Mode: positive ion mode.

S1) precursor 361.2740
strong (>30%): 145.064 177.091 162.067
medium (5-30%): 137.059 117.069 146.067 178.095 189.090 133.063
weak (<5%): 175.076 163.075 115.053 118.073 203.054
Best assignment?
The ion is C23H37O3+. Class: Phenols. Confidence 0.99. Elutes at 8.0 min.
Peak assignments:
189.090 = C12H13O2+
177.091 = C11H13O2+
163.075 = C10H11O2+
162.067 = C10H10O2+•
145.064 = C10H9O+
137.059 = C8H9O2+
117.069 = C9H9+

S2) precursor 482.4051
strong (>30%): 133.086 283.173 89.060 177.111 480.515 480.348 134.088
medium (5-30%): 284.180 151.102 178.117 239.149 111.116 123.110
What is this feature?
C25H56NO7+; most likely C25H52O7 as [M+NH4]+. No structure assigned. Class: Organooxygen compounds. Confidence 0.93. Elutes at 8.1 min.
Peak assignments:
283.173 = C12H27O7+
239.149 = C10H23O6+
111.116 = C8H15+
Ranked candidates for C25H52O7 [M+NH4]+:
CCCCCCCCCCCCCOCCOCCOCCOCCOCCOCCO, p=50%
other, p=50%

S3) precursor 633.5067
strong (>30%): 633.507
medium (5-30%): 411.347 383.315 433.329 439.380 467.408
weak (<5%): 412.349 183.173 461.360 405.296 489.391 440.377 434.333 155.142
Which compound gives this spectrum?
C37H70NaO6+; most likely C37H70O6 as [M+Na]+. No structure assigned. Class: Glycerolipids. Confidence 0.99. Elutes at 8.1 min.
Peak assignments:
633.507 = C37H70NaO6+ (precursor)
489.391 = C29H54NaO4+
461.360 = C27H50NaO4+
433.329 = C25H46NaO4+
411.347 = C25H47O4+
405.296 = C23H42NaO4+
383.315 = C23H43O4+
183.173 = C12H23O+
155.142 = C10H19O+

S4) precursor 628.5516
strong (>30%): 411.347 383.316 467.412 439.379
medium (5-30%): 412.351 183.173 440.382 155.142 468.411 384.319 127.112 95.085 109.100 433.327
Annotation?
Level 3: TG 34:0 | C37H70O6 | [M+NH4]+. Sum composition; the individual chains are not resolved. Elutes at 8.2 min.
Peak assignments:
439.379 = C27H51O4+
411.347 = C25H47O4+
383.316 = C23H43O4+
183.173 = C12H23O+
155.142 = C10H19O+
127.112 = C8H15O+
95.085 = C7H11+

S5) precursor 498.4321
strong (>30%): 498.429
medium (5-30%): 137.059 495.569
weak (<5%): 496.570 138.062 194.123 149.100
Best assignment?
Unknown. Elutes at 8.8 min.

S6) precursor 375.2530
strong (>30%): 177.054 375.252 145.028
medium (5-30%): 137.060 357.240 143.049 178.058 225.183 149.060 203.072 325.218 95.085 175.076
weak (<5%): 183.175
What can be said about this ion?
The ion is C23H35O4+. Confidence 1.00. Elutes at 9.1 min.
Peak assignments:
375.252 = C23H35O4+ (precursor)
357.240 = C23H33O3+ (H2O lost)
225.183 = C14H25O2+
177.054 = C10H9O3+
175.076 = C11H11O2+
149.060 = C9H9O2+
145.028 = C9H5O2+
143.049 = C10H7O+
137.060 = C8H9O2+
95.085 = C7H11+

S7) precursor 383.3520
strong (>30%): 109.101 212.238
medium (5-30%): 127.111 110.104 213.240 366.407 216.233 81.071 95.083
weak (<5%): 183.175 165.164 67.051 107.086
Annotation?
The ion is C24H47O3+. Confidence 0.96. Elutes at 9.2 min.
Peak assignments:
127.111 = C8H15O+
109.101 = C8H13+

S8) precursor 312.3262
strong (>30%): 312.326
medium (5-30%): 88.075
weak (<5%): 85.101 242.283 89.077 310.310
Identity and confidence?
C20H42NO+; most likely C20H41NO as [M+H]+. No structure assigned. Confidence 0.99. Elutes at 9.4 min.
Peak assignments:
312.326 = C20H42NO+ (precursor)
242.283 = C16H36N+ (C4H6O lost)
88.075 = C4H10NO+
85.101 = C6H13+
Ranked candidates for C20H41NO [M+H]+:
N-hexadecylbutanamide, CCCCCCCCCCCCCCCCNC(=O)CCC, p=7%
N-hexadecyl-2-methylpropanamide, CCCCCCCCCCCCCCCCNC(=O)C(C)C, p=4%
other, p=89%

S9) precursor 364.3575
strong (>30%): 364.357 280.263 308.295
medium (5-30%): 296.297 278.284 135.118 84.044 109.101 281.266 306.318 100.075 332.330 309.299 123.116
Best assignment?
C24H46NO+ fits the precursor and fragments; [M+H]+ of C24H45NO. Structure not assigned. Elutes at 9.5 min.
Peak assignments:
364.357 = C24H46NO+ (precursor)
332.330 = C23H42N+ (CH4O lost)
308.295 = C20H38NO+ (C4H8 lost)
280.263 = C18H34NO+ (C6H12 lost)
278.284 = C19H36N+ (C5H10O lost)
123.116 = C9H15+
109.101 = C8H13+
100.075 = C5H10NO+
84.044 = C4H6NO+

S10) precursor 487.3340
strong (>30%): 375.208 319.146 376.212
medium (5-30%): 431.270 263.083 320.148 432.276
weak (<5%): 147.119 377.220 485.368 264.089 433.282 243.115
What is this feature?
C30H48O3P+; most likely C30H47O3P as [M+H]+. No structure assigned. Class: Benzene and substituted derivatives. Confidence 0.95. Elutes at 10.0 min.
Peak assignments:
431.270 = C26H40O3P+ (C4H8 lost)
375.208 = C22H32O3P+
319.146 = C18H24O3P+
263.083 = C14H16O3P+
Ranked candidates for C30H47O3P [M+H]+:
CCP(=O)(Oc1ccc(C(C)(C)C)cc1C(C)(C)C)Oc1ccc(C(C)(C)C)cc1C(C)(C)C (in silico), p=8%
bis(2,4-ditert-butyl-6-methylphenyl) hydrogen phosphite, Cc1cc(C(C)(C)C)cc(C(C)(C)C)c1OP(O)Oc1c(C)cc(C(C)(C)C)cc1C(C)(C)C, p=6%
bis(2,4-ditert-butylphenyl) ethyl phosphite, CCOP(Oc1ccc(C(C)(C)C)cc1C(C)(C)C)Oc1ccc(C(C)(C)C)cc1C(C)(C)C, p=4%
bis(2,6-ditert-butyl-4-methylphenyl) hydrogen phosphite, Cc1cc(C(C)(C)C)c(OP(O)Oc2c(C(C)(C)C)cc(C)cc2C(C)(C)C)c(C(C)(C)C)c1, p=4%
other, p=78%

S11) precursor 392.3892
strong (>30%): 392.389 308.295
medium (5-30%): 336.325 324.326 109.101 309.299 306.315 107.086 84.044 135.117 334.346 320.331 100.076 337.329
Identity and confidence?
Level 4: C26H49NO | [M+H]+. Elutes at 10.1 min.
Peak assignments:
392.389 = C26H50NO+ (precursor)
336.325 = C22H42NO+ (C4H8 lost)
334.346 = C23H44N+ (C3H6O lost)
324.326 = C21H42NO+ (C5H8 lost)
320.331 = C22H42N+ (C4H8O lost)
308.295 = C20H38NO+ (C6H12 lost)
306.315 = C21H40N+ (C5H10O lost)
135.117 = C10H15+
109.101 = C8H13+
107.086 = C8H11+
100.076 = C5H10NO+
84.044 = C4H6NO+

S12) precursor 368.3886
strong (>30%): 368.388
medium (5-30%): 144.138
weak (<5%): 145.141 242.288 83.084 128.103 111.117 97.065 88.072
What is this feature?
C24H50NO+; most likely C24H49NO as [M+H]+. No structure assigned. Class: Fatty Acyls. Confidence 0.97. Elutes at 10.3 min.
Peak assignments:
368.388 = C24H50NO+ (precursor)
144.138 = C8H18NO+
111.117 = C8H15+
97.065 = C6H9O+
Ranked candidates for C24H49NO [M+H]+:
N-hexadecyloctanamide, CCCCCCCCCCCCCCCCNC(=O)CCCCCCC, p=42%
2-ethyl-N,N-bis(2-ethylhexyl)hexanamide, CCCCC(CC)CN(CC(CC)CCCC)C(=O)C(CC)CCCC, p=4%
other, p=54%

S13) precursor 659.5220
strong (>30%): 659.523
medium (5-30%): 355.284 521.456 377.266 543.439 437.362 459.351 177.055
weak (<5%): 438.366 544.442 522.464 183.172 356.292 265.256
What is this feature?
C39H72NaO6+; most likely C39H72O6 as [M+Na]+. No structure assigned. Class: Glycerolipids. Confidence 0.97. Elutes at 10.4 min.
Peak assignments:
659.523 = C39H72NaO6+ (precursor)
543.439 = C33H60NaO4+
521.456 = C33H61O4+
437.362 = C27H49O4+
355.284 = C21H39O4+

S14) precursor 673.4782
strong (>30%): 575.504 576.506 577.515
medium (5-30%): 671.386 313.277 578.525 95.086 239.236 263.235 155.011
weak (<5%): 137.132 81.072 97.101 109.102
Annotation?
C37H70O8P+; most likely C37H69O8P as [M+H]+. No structure assigned. Class: Glycerophospholipids. Confidence 0.98. Elutes at 10.8 min.
Peak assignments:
577.515 = C37H69O4+ (HO4P lost)
575.504 = C37H67O4+ (H3PO4 lost)
263.235 = C18H31O+
239.236 = C16H31O+
155.011 = C3H8O5P+
137.132 = C10H17+

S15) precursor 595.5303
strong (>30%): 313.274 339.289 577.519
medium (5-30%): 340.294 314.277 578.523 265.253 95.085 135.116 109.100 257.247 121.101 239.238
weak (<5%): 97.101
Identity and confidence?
Ion formula probably C37H71O5+. Elutes at 11.0 min.
Peak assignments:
577.519 = C37H69O4+ (H2O lost)
339.289 = C21H39O3+
313.274 = C19H37O3+
257.247 = C16H33O2+
135.116 = C10H15+
121.101 = C9H13+
109.100 = C8H13+
97.101 = C7H13+
95.085 = C7H11+

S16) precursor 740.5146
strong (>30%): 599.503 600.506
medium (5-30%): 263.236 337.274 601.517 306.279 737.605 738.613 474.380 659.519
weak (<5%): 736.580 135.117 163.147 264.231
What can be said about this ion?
No confident match or formula. Elutes at 11.5 min.

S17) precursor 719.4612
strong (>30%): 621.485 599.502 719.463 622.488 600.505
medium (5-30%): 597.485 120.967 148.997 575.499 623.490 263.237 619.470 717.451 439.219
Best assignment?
C39H69NaO8P+; most likely C39H69O8P as [M+Na]+. No structure assigned. Class: Glycerophospholipids. Confidence 0.95. Elutes at 13.1 min.
Peak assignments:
719.463 = C39H69NaO8P+ (precursor)
621.485 = C39H66NaO4+ (H3PO4 lost)
597.485 = C37H66NaO4+
439.219 = C21H37NaO6P+
263.237 = C18H31O+
148.997 = C2H7NaO4P+

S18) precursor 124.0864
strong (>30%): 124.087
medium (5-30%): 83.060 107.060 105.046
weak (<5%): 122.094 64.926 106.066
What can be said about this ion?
The ion is C6H10N3+. Class: Diazines. Confidence 1.00. Elutes at 13.2 min.
Peak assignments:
124.087 = C6H10N3+ (precursor)
107.060 = C6H7N2+ (NH3 lost)
83.060 = C4H7N2+ (C2H3N lost)

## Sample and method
Source given for the study: food metagenome
Instrument: maXis
Run details: food category: beverage_nonalcoholic; extract: ethanol-water (9:1); method: C18 reverse phase UHPLC, ESI positive, Bruker maXis impact HD; setting: liquid; material: beverage
Title: GFOP - Food - Beverage - Data set 1
Tags: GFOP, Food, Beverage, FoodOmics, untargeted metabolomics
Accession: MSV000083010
